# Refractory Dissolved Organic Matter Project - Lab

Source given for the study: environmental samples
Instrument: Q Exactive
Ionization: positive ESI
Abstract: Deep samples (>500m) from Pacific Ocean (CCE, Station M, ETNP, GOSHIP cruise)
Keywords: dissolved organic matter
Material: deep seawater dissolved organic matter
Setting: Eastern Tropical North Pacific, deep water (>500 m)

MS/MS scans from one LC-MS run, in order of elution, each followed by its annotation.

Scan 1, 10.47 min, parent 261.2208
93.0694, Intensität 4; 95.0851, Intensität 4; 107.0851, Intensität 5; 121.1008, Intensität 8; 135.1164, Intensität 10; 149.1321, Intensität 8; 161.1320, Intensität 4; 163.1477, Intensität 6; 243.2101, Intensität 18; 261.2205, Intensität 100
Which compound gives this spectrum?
The ion is C18H29O+.
Fragment ions: 93.0694 C7H9+ | 95.0851 C7H11+ | 107.0851 C8H11+ | 121.1008 C9H13+ | 135.1164 C10H15+ | 149.1321 C11H17+ | 161.1320 C12H17+ | 163.1477 C12H19+ loss of C6H10O | 243.2101 C18H27+ loss of H2O | 261.2205 C18H29O+ precursor

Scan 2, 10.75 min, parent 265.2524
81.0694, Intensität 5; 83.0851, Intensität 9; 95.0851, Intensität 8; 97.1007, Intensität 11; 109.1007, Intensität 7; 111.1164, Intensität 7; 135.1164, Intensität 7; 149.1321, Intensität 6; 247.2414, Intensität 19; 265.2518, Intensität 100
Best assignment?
The ion is C18H33O+. Class: Fatty Acyls.
Fragment ions: 81.0694 C6H9+ | 83.0851 C6H11+ | 95.0851 C7H11+ | 97.1007 C7H13+ | 109.1007 C8H13+ | 111.1164 C8H15+ | 135.1164 C10H15+ | 149.1321 C11H17+ | 247.2414 C18H31+ loss of H2O | 265.2518 C18H33O+ precursor

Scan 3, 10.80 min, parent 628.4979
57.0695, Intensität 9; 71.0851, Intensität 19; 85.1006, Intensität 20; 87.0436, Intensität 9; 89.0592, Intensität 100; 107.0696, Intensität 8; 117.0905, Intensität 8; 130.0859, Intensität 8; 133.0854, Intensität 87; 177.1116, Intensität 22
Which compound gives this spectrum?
The ion is C32H70NO10+.
Fragment ions: 57.0695 C4H9+ | 71.0851 C5H11+ | 85.1006 C6H13+ | 87.0436 C4H7O2+ | 89.0592 C4H9O2+ | 107.0696 C4H11O3+ | 117.0905 C6H13O2+ | 133.0854 C6H13O3+ | 177.1116 C8H17O4+

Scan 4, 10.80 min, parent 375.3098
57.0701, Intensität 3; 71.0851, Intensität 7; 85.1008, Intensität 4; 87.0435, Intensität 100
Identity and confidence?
C21H43O5+; most likely C21H42O5 as [M+H]+. No structure assigned.
Fragment ions: 71.0851 C5H11+ | 85.1008 C6H13+ | 87.0435 C4H7O2+
Candidates for C21H42O5 [M+H]+, with the chance of each: 0.28 2-[2-(2-tridecoxyethoxy)ethoxy]ethyl acetate, CCCCCCCCCCCCCOCCOCCOCCOC(C)=O | 0.03 nonyl 4-[2-(2-butoxyethoxy)ethoxy]butanoate, CCCCCCCCCOC(=O)CCCOCCOCCOCCCC | 0.69 not listed

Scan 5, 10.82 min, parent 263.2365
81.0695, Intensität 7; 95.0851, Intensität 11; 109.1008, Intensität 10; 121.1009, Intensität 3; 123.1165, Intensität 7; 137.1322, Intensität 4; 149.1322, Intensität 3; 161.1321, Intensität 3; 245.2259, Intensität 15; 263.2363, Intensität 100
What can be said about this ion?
The ion is C18H31O+.
Fragment ions: 81.0695 C6H9+ | 95.0851 C7H11+ | 109.1008 C8H13+ | 121.1009 C9H13+ | 123.1165 C9H15+ | 137.1322 C10H17+ | 149.1322 C11H17+ | 161.1321 C12H17+ | 245.2259 C18H29+ loss of H2O | 263.2363 C18H31O+ precursor

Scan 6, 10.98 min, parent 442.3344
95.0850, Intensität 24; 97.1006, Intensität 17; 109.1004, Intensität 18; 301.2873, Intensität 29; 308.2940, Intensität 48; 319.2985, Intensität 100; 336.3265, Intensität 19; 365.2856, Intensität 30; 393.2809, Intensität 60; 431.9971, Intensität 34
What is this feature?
Tentative composition C25H48NO3S+.
Fragment ions: 95.0850 C7H11+ | 97.1006 C7H13+ | 109.1004 C8H13+ | 301.2873 C22H37+ | 308.2940 C20H38NO+ | 319.2985 C22H39O+ | 365.2856 C23H41OS+ loss of C2H7NO2 | 393.2809 C24H41O2S+ loss of CH7NO

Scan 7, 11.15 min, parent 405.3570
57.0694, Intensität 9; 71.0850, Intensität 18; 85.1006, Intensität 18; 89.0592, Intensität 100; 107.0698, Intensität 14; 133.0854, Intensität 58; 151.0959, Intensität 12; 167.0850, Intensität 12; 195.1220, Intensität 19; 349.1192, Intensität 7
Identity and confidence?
C23H49O5+; most likely C23H48O5 as [M+H]+. No structure assigned.
Fragment ions: 57.0694 C4H9+ | 71.0850 C5H11+ | 85.1006 C6H13+ | 107.0698 C4H11O3+ | 151.0959 C6H15O4+ | 195.1220 C8H19O5+
Candidates for C23H48O5 [M+H]+, with the chance of each: 0.30 2-[2-[2-(2-pentadecoxyethoxy)ethoxy]ethoxy]ethanol, CCCCCCCCCCCCCCCOCCOCCOCCOCCO | 0.04 CC(C)CCCC(C)CCCC(C)CCOCCOCCOCCOCCO | 0.66 not listed

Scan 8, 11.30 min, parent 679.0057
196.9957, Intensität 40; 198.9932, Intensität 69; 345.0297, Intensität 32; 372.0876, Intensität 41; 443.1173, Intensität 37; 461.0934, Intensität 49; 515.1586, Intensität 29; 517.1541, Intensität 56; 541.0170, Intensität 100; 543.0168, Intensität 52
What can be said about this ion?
Unassigned.

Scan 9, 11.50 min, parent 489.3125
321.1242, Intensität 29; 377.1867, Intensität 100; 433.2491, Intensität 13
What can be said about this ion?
C29H46O4P+; most likely C29H45O4P as [M+H]+. No structure assigned.
Fragment ions: 321.1242 C17H22O4P+ | 377.1867 C21H30O4P+ | 433.2491 C25H38O4P+ loss of C4H8
Candidates for C29H45O4P [M+H]+, with the chance of each: 0.37 bis(2,4-ditert-butylphenyl) methyl phosphate, COP(=O)(Oc1ccc(C(C)(C)C)cc1C(C)(C)C)Oc1ccc(C(C)(C)C)cc1C(C)(C)C | 0.63 not listed

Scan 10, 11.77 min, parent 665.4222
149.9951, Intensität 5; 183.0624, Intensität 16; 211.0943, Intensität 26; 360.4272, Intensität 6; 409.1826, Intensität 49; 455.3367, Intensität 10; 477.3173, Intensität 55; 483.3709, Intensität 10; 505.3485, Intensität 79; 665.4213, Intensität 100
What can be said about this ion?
C35H62NaO10+; most likely C35H62O10 as [M+Na]+. No structure assigned.
Fragment ions: 183.0624 C7H12NaO4+ | 409.1826 C19H30NaO8+ | 477.3173 C26H46NaO6+ | 505.3485 C28H50NaO6+ | 665.4213 C35H62NaO10+ precursor

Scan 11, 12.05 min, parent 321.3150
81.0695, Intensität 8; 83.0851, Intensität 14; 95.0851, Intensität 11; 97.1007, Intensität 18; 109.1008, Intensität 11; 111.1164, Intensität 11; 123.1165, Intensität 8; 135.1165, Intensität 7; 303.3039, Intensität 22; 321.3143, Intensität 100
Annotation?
The ion is C22H41O+.
Fragment ions: 81.0695 C6H9+ | 83.0851 C6H11+ | 95.0851 C7H11+ | 97.1007 C7H13+ | 109.1008 C8H13+ | 111.1164 C8H15+ | 123.1165 C9H15+ | 135.1165 C10H15+ | 303.3039 C22H39+ loss of H2O | 321.3143 C22H41O+ precursor
